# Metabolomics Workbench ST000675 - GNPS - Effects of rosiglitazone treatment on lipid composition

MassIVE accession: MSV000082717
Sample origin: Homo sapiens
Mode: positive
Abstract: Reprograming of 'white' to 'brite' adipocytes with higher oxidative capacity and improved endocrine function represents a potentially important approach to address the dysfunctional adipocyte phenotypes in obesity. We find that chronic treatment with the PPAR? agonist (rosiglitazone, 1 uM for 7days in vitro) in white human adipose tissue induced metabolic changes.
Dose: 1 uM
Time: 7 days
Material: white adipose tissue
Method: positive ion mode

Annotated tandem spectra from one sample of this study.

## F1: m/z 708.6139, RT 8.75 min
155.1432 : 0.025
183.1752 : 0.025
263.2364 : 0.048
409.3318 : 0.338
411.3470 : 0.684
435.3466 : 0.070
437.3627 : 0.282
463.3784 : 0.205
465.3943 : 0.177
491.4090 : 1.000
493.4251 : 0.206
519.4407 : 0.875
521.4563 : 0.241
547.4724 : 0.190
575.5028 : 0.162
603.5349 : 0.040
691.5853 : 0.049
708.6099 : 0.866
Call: triacylglycerol; TG 40:2; C43H78O6; [M+NH4]+. Only the total of carbons and double bonds is known.
Fragment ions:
263.2364 C18H31O+
409.3318 C25H45O4+
411.3470 C25H47O4+
435.3466 C27H47O4+
437.3627 C27H49O4+
463.3784 C29H51O4+
465.3943 C29H53O4+
491.4090 C31H55O4+
493.4251 C31H57O4+
519.4407 C33H59O4+
521.4563 C33H61O4+
547.4724 C35H63O4+
575.5028 C37H67O4+
603.5349 C39H71O4+
691.5853 C43H79O6+ loss of NH3
708.6099 precursor

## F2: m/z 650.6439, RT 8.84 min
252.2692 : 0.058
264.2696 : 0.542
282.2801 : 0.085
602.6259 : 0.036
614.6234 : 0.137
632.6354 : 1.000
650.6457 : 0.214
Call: Fragments are those of a ceramide. Mass fits Cer 18:1;O2/24:0, C42H83NO3, as [M+H]+. Double-bond positions are not determined.
Fragment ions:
252.2692 C17H34N+
264.2696 C18H34N+
282.2801 C18H36NO+
614.6234 C42H80NO+ loss of 2 H2O
632.6354 C42H82NO2+ loss of H2O
650.6457 precursor

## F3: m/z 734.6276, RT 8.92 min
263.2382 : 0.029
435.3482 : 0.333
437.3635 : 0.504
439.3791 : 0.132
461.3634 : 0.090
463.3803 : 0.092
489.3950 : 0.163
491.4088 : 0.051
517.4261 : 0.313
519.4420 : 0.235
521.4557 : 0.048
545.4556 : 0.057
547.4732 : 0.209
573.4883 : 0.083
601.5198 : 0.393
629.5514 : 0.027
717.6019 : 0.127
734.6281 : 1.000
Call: [M+NH4]+ of TG 42:3, C45H80O6 (rule-based lipid annotation). Only the total of carbons and double bonds is known.
Fragment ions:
263.2382 C18H31O+
435.3482 C27H47O4+
437.3635 C27H49O4+
439.3791 C27H51O4+
461.3634 C29H49O4+
463.3803 C29H51O4+
489.3950 C31H53O4+
491.4088 C31H55O4+
517.4261 C33H57O4+
519.4420 C33H59O4+
521.4557 C33H61O4+
545.4556 C35H61O4+
547.4732 C35H63O4+
573.4883 C37H65O4+
601.5198 C39H69O4+
629.5514 C41H73O4+
717.6019 C45H81O6+ loss of NH3
734.6281 precursor

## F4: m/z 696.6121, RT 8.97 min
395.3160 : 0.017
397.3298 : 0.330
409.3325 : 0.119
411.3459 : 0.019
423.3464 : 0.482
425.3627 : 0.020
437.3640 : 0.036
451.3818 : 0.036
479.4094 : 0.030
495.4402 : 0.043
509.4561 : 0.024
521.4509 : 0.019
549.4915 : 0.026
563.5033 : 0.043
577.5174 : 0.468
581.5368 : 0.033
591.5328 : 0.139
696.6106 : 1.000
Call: triacylglycerol; TG 39:1; C42H78O6; [M+NH4]+.
Fragment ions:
397.3298 C24H45O4+
409.3325 C25H45O4+
423.3464 C26H47O4+
425.3627 C26H49O4+
437.3640 C27H49O4+
451.3818 C28H51O4+
479.4094 C30H55O4+
495.4402 C31H59O4+
509.4561 C32H61O4+
549.4915 C35H65O4+
563.5033 C36H67O4+
577.5174 C37H69O4+
591.5328 C38H71O4+
696.6106 precursor

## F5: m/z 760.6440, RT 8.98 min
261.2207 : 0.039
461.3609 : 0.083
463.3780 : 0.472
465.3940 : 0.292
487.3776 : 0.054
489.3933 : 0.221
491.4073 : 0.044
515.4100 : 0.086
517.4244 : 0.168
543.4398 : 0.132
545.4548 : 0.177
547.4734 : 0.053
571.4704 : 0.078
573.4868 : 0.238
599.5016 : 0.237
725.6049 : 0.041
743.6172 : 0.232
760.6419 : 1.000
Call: triacylglycerol; TG 44:4; C47H82O6; [M+NH4]+. Only the total of carbons and double bonds is known.
Fragment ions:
261.2207 C18H29O+
461.3609 C29H49O4+
463.3780 C29H51O4+
465.3940 C29H53O4+
487.3776 C31H51O4+
489.3933 C31H53O4+
491.4073 C31H55O4+
515.4100 C33H55O4+
517.4244 C33H57O4+
543.4398 C35H59O4+
545.4548 C35H61O4+
547.4734 C35H63O4+
571.4704 C37H63O4+
573.4868 C37H65O4+
599.5016 C39H67O4+
725.6049 C47H81O5+ loss of H2O + NH3
743.6172 C47H83O6+ loss of NH3
760.6419 precursor

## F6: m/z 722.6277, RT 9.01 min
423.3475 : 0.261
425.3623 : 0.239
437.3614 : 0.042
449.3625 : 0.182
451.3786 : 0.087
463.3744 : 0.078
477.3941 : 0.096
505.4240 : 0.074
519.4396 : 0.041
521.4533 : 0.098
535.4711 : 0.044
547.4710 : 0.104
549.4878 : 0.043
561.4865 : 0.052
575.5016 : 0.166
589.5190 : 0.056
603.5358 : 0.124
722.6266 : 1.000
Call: triacylglycerol; TG 41:2; C44H80O6; [M+NH4]+.
Fragment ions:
423.3475 C26H47O4+
425.3623 C26H49O4+
437.3614 C27H49O4+
449.3625 C28H49O4+
451.3786 C28H51O4+
477.3941 C30H53O4+
505.4240 C32H57O4+
519.4396 C33H59O4+
535.4711 C34H63O4+
547.4710 C35H63O4+
549.4878 C35H65O4+
561.4865 C36H65O4+
575.5016 C37H67O4+
589.5190 C38H69O4+
603.5358 C39H71O4+
722.6266 precursor

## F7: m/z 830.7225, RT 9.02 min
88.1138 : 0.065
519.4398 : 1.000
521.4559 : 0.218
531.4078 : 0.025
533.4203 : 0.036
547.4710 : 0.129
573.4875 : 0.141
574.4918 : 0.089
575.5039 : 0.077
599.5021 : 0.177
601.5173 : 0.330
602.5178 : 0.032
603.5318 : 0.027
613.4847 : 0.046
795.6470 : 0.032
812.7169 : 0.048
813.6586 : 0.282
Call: [M+NH4]+ of TG 49:4, C52H92O6 (rule-based lipid annotation).
Fragment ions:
519.4398 C33H59O4+
521.4559 C33H61O4+
547.4710 C35H63O4+
573.4875 C37H65O4+
575.5039 C37H67O4+
599.5021 C39H67O4+
601.5173 C39H69O4+
812.7169 C52H94NO5+ loss of H2O

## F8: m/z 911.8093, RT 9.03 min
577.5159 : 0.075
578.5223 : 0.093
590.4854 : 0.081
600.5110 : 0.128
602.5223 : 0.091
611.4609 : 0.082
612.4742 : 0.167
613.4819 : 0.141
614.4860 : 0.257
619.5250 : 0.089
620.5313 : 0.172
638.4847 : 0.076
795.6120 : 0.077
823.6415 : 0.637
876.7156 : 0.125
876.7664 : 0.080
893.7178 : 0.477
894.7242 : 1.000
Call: Unassigned.

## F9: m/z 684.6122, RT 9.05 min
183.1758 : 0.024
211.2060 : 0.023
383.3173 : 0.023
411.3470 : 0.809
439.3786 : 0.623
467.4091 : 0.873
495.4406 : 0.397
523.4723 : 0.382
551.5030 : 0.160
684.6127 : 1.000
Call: [M+NH4]+ of TG 38:0, C41H78O6 (rule-based lipid annotation).
Fragment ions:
411.3470 C25H47O4+
439.3786 C27H51O4+
467.4091 C29H55O4+
495.4406 C31H59O4+
523.4723 C33H63O4+
551.5030 C35H67O4+
684.6127 precursor

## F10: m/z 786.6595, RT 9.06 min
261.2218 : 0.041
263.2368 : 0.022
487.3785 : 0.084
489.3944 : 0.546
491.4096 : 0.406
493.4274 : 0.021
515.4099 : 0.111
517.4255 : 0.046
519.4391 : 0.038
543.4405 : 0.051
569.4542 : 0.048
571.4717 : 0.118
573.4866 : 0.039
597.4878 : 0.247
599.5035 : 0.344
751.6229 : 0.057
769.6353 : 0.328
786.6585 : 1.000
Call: [M+NH4]+ of TG 46:5, C49H84O6 (rule-based lipid annotation).
Fragment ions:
261.2218 C18H29O+
263.2368 C18H31O+
487.3785 C31H51O4+
489.3944 C31H53O4+
491.4096 C31H55O4+
515.4099 C33H55O4+
517.4255 C33H57O4+
519.4391 C33H59O4+
543.4405 C35H59O4+
569.4542 C37H61O4+
571.4717 C37H63O4+
573.4866 C37H65O4+
597.4878 C39H65O4+
599.5035 C39H67O4+
751.6229 C49H83O5+ loss of H2O + NH3
769.6353 C49H85O6+ loss of NH3
786.6585 precursor

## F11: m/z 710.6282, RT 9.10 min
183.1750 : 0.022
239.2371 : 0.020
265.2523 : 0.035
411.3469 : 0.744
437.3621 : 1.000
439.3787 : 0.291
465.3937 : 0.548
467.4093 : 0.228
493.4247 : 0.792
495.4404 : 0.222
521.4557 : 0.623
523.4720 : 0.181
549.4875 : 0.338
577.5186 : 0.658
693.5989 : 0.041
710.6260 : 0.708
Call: Level 3: TG 40:1 | C43H80O6 | [M+NH4]+. Sum composition; the individual chains are not resolved.
Fragment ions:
411.3469 C25H47O4+
437.3621 C27H49O4+
439.3787 C27H51O4+
465.3937 C29H53O4+
467.4093 C29H55O4+
493.4247 C31H57O4+
495.4404 C31H59O4+
521.4557 C33H61O4+
523.4720 C33H63O4+
549.4875 C35H65O4+
577.5186 C37H69O4+
710.6260 precursor

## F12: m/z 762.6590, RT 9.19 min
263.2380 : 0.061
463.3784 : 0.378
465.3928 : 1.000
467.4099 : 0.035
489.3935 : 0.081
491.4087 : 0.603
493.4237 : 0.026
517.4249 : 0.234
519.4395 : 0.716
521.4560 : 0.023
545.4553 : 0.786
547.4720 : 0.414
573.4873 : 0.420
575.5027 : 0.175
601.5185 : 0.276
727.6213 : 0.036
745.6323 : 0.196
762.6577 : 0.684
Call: Lipid: TG 44:3 (C47H84O6, [M+NH4]+). Only the total of carbons and double bonds is known.
Fragment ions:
263.2380 C18H31O+
463.3784 C29H51O4+
465.3928 C29H53O4+
489.3935 C31H53O4+
491.4087 C31H55O4+
517.4249 C33H57O4+
519.4395 C33H59O4+
545.4553 C35H61O4+
547.4720 C35H63O4+
573.4873 C37H65O4+
575.5027 C37H67O4+
601.5185 C39H69O4+
745.6323 C47H85O6+ loss of NH3
762.6577 precursor

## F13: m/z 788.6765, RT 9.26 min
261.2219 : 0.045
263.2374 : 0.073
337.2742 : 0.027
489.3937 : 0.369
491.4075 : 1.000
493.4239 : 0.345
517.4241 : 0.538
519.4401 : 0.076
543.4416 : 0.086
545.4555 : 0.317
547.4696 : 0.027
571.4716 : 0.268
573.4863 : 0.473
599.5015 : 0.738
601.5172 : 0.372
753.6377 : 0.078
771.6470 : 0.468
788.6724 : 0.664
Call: triacylglycerol; TG 46:4; C49H86O6; [M+NH4]+. Sum composition; the individual chains are not resolved.
Fragment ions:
261.2219 C18H29O+
263.2374 C18H31O+
489.3937 C31H53O4+
491.4075 C31H55O4+
493.4239 C31H57O4+
517.4241 C33H57O4+
519.4401 C33H59O4+
543.4416 C35H59O4+
545.4555 C35H61O4+
571.4716 C37H63O4+
573.4863 C37H65O4+
599.5015 C39H67O4+
601.5172 C39H69O4+
753.6377 C49H85O5+ loss of H2O + NH3
771.6470 C49H87O6+ loss of NH3
788.6724 precursor

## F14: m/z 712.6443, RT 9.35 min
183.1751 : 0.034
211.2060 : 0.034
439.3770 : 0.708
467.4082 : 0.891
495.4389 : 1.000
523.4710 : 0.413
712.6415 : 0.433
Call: triacylglycerol; TG 40:0; C43H82O6; [M+NH4]+.
Fragment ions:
439.3770 C27H51O4+
467.4082 C29H55O4+
495.4389 C31H59O4+
523.4710 C33H63O4+
712.6415 precursor

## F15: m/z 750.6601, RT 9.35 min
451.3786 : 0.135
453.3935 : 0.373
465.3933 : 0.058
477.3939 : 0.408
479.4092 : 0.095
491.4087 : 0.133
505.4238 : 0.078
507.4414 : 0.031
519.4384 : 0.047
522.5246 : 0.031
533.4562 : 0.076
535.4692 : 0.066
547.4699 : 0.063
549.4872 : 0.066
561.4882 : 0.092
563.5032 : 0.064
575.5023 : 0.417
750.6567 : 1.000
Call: triacylglycerol; TG 43:2; C46H84O6; [M+NH4]+. Sum composition; the individual chains are not resolved.
Fragment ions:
451.3786 C28H51O4+
453.3935 C28H53O4+
465.3933 C29H53O4+
477.3939 C30H53O4+
479.4092 C30H55O4+
491.4087 C31H55O4+
505.4238 C32H57O4+
507.4414 C32H59O4+
519.4384 C33H59O4+
522.5246 C34H68NO2+
533.4562 C34H61O4+
547.4699 C35H63O4+
549.4872 C35H65O4+
561.4882 C36H65O4+
563.5032 C36H67O4+
575.5023 C37H67O4+
750.6567 precursor

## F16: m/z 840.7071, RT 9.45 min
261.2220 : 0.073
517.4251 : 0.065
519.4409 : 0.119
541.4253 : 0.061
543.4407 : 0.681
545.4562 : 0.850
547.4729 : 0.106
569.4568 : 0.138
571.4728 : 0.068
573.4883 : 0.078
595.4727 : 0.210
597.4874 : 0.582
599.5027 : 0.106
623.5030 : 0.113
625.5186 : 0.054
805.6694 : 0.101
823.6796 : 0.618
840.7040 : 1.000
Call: triacylglycerol; TG 50:6; C53H90O6; [M+NH4]+.
Fragment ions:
261.2220 C18H29O+
517.4251 C33H57O4+
519.4409 C33H59O4+
541.4253 C35H57O4+
543.4407 C35H59O4+
545.4562 C35H61O4+
547.4729 C35H63O4+
569.4568 C37H61O4+
571.4728 C37H63O4+
573.4883 C37H65O4+
595.4727 C39H63O4+
597.4874 C39H65O4+
599.5027 C39H67O4+
623.5030 C41H67O4+
625.5186 C41H69O4+
805.6694 C53H89O5+ loss of H2O + NH3
823.6796 C53H91O6+ loss of NH3
840.7040 precursor

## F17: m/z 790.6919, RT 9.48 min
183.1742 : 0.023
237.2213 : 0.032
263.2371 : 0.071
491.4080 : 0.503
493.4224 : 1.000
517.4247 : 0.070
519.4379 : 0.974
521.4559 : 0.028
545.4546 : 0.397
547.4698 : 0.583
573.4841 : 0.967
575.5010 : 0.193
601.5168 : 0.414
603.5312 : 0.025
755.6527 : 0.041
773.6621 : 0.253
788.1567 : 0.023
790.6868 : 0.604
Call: Level 3: TG 46:3 | C49H88O6 | [M+NH4]+. Sum composition; the individual chains are not resolved.
Fragment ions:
263.2371 C18H31O+
491.4080 C31H55O4+
517.4247 C33H57O4+
545.4546 C35H61O4+
547.4698 C35H63O4+
575.5010 C37H67O4+
601.5168 C39H69O4+
755.6527 C49H87O5+ loss of H2O + NH3
773.6621 C49H89O6+ loss of NH3
790.6868 precursor

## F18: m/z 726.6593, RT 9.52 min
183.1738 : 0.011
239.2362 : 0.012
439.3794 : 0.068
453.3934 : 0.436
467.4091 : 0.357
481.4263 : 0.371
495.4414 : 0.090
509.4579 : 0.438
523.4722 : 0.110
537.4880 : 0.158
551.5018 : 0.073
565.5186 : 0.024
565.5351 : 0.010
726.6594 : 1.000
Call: [M+NH4]+ of TG 41:0, C44H84O6 (rule-based lipid annotation).
Fragment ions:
439.3794 C27H51O4+
453.3934 C28H53O4+
467.4091 C29H55O4+
481.4263 C30H57O4+
495.4414 C31H59O4+
509.4579 C32H61O4+
523.4722 C33H63O4+
537.4880 C34H65O4+
551.5018 C35H67O4+
565.5186 C36H69O4+
726.6594 precursor

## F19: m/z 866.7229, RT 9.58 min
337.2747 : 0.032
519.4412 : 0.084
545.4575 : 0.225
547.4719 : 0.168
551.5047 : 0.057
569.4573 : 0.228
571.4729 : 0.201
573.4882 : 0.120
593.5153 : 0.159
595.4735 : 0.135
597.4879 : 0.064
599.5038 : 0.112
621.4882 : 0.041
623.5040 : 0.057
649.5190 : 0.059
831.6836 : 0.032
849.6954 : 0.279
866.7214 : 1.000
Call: [M+NH4]+ of TG 52:7, C55H92O6 (rule-based lipid annotation). Sum composition; the individual chains are not resolved.
Fragment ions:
337.2747 C21H37O3+
519.4412 C33H59O4+
545.4575 C35H61O4+
547.4719 C35H63O4+
551.5047 C35H67O4+
569.4573 C37H61O4+
571.4729 C37H63O4+
573.4882 C37H65O4+
593.5153 C37H69O5+
595.4735 C39H63O4+
597.4879 C39H65O4+
599.5038 C39H67O4+
621.4882 C41H65O4+
623.5040 C41H67O4+
649.5190 C43H69O4+
831.6836 C55H91O5+ loss of H2O + NH3
849.6954 C55H93O6+ loss of NH3
866.7214 precursor

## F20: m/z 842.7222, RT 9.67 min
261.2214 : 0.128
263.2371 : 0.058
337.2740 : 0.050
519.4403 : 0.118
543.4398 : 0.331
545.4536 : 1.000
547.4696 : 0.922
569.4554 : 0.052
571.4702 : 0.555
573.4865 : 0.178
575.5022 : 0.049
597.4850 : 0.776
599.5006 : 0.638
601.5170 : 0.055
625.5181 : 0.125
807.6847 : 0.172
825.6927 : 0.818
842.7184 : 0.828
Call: Lipid: TG 50:5 (C53H92O6, [M+NH4]+). Sum composition; the individual chains are not resolved.
Fragment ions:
261.2214 C18H29O+
263.2371 C18H31O+
337.2740 C21H37O3+
519.4403 C33H59O4+
543.4398 C35H59O4+
547.4696 C35H63O4+
569.4554 C37H61O4+
571.4702 C37H63O4+
573.4865 C37H65O4+
575.5022 C37H67O4+
597.4850 C39H65O4+
599.5006 C39H67O4+
601.5170 C39H69O4+
625.5181 C41H69O4+
807.6847 C53H91O5+ loss of H2O + NH3
825.6927 C53H93O6+ loss of NH3
842.7184 precursor

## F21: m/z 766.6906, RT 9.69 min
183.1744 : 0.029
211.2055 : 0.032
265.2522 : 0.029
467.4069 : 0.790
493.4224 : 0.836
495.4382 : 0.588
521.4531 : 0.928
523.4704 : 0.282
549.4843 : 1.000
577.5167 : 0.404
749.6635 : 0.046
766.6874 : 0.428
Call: [M+NH4]+ of TG 44:1, C47H88O6 (rule-based lipid annotation). Sum composition; the individual chains are not resolved.
Fragment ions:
523.4704 C33H63O4+
577.5167 C37H69O4+
749.6635 C47H89O6+ loss of NH3
766.6874 precursor

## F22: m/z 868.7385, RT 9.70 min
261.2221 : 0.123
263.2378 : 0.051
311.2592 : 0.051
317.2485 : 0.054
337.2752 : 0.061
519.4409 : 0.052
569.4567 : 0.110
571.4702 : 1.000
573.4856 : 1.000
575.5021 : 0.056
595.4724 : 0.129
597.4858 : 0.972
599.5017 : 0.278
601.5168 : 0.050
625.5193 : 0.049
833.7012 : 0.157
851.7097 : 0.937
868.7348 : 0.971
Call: Level 3: TG 52:6 | C55H94O6 | [M+NH4]+. Only the total of carbons and double bonds is known.
Fragment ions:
261.2221 C18H29O+
263.2378 C18H31O+
311.2592 C19H35O3+
317.2485 C21H33O2+
337.2752 C21H37O3+
519.4409 C33H59O4+
569.4567 C37H61O4+
571.4702 C37H63O4+
573.4856 C37H65O4+
575.5021 C37H67O4+
595.4724 C39H63O4+
597.4858 C39H65O4+
599.5017 C39H67O4+
601.5168 C39H69O4+
625.5193 C41H69O4+
833.7012 C55H93O5+ loss of H2O + NH3
851.7097 C55H95O6+ loss of NH3
868.7348 precursor

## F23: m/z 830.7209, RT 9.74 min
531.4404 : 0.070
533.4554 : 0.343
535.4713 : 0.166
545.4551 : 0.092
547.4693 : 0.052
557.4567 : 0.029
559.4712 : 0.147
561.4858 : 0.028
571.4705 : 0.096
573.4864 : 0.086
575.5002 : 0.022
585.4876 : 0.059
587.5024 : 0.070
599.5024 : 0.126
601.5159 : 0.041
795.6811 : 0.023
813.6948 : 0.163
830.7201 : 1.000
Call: Level 3: TG 49:4 | C52H92O6 | [M+NH4]+. Sum composition; the individual chains are not resolved.
Fragment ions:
531.4404 C34H59O4+
533.4554 C34H61O4+
535.4713 C34H63O4+
545.4551 C35H61O4+
557.4567 C36H61O4+
559.4712 C36H63O4+
561.4858 C36H65O4+
571.4705 C37H63O4+
573.4864 C37H65O4+
585.4876 C38H65O4+
587.5024 C38H67O4+
599.5024 C39H67O4+
813.6948 C52H93O6+ loss of NH3
830.7201 precursor

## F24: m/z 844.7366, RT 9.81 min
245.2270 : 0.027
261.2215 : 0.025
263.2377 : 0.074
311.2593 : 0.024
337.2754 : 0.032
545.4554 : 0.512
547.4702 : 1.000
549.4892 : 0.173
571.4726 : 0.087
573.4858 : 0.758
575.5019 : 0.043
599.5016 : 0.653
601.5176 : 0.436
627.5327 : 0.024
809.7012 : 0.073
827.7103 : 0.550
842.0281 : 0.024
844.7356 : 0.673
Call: [M+NH4]+ of TG 50:4, C53H94O6 (rule-based lipid annotation). Only the total of carbons and double bonds is known.
Fragment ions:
263.2377 C18H31O+
545.4554 C35H61O4+
547.4702 C35H63O4+
549.4892 C35H65O4+
571.4726 C37H63O4+
573.4858 C37H65O4+
575.5019 C37H67O4+
599.5016 C39H67O4+
601.5176 C39H69O4+
809.7012 C53H93O5+ loss of H2O + NH3
827.7103 C53H95O6+ loss of NH3
844.7356 precursor

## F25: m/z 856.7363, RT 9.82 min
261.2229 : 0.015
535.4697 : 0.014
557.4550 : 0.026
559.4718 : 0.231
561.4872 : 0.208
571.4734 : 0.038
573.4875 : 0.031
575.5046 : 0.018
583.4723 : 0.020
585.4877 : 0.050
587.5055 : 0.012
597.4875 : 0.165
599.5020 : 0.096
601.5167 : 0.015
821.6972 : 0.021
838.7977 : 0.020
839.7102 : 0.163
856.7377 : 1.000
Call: triacylglycerol; TG 51:5; C54H94O6; [M+NH4]+.
Fragment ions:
261.2229 C18H29O+
535.4697 C34H63O4+
557.4550 C36H61O4+
559.4718 C36H63O4+
561.4872 C36H65O4+
571.4734 C37H63O4+
573.4875 C37H65O4+
575.5046 C37H67O4+
583.4723 C38H63O4+
585.4877 C38H65O4+
587.5055 C38H67O4+
597.4875 C39H65O4+
599.5020 C39H67O4+
601.5167 C39H69O4+
839.7102 C54H95O6+ loss of NH3
856.7377 precursor

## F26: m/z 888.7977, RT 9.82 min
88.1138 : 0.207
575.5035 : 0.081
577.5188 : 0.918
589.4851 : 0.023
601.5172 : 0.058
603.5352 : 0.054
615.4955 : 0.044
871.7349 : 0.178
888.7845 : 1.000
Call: C56H106NO6+; most likely C56H102O6 as [M+NH4]+. No structure assigned.
Fragment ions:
575.5035 C37H67O4+
577.5188 C37H69O4+
601.5172 C39H69O4+
603.5352 C39H71O4+

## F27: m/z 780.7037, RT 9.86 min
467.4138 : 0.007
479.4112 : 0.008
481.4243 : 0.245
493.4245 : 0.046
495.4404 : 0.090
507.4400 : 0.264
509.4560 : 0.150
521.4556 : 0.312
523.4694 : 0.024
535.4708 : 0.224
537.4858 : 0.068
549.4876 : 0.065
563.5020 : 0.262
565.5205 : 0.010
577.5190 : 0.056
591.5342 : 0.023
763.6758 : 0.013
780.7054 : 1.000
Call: triacylglycerol; TG 45:1; C48H90O6; [M+NH4]+. Only the total of carbons and double bonds is known.
Fragment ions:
481.4243 C30H57O4+
493.4245 C31H57O4+
495.4404 C31H59O4+
507.4400 C32H59O4+
509.4560 C32H61O4+
521.4556 C33H61O4+
535.4708 C34H63O4+
537.4858 C34H65O4+
549.4876 C35H65O4+
563.5020 C36H67O4+
577.5190 C37H69O4+
591.5342 C38H71O4+
780.7054 precursor

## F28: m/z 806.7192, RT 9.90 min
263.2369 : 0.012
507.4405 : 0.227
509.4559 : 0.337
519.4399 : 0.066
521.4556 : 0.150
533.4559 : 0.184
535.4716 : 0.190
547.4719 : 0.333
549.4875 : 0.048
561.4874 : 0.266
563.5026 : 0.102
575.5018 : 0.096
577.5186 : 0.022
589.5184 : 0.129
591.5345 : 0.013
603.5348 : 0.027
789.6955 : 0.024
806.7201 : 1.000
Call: [M+NH4]+ of TG 47:2, C50H92O6 (rule-based lipid annotation). Only the total of carbons and double bonds is known.
Fragment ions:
507.4405 C32H59O4+
509.4559 C32H61O4+
519.4399 C33H59O4+
521.4556 C33H61O4+
533.4559 C34H61O4+
535.4716 C34H63O4+
547.4719 C35H63O4+
549.4875 C35H65O4+
561.4874 C36H65O4+
563.5026 C36H67O4+
575.5018 C37H67O4+
577.5186 C37H69O4+
589.5184 C38H69O4+
603.5348 C39H71O4+
789.6955 C50H93O6+ loss of NH3
806.7201 precursor

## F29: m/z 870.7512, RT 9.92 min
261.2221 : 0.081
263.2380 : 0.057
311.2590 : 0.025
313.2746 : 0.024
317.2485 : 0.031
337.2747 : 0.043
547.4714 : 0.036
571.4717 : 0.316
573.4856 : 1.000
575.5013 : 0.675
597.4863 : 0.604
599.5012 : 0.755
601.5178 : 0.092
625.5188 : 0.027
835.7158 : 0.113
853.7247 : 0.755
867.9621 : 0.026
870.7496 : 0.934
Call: Lipid: TG 52:5 (C55H96O6, [M+NH4]+).
Fragment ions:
261.2221 C18H29O+
263.2380 C18H31O+
337.2747 C21H37O3+
571.4717 C37H63O4+
573.4856 C37H65O4+
575.5013 C37H67O4+
597.4863 C39H65O4+
599.5012 C39H67O4+
601.5178 C39H69O4+
835.7158 C55H95O5+ loss of H2O + NH3
853.7247 C55H97O6+ loss of NH3
870.7496 precursor
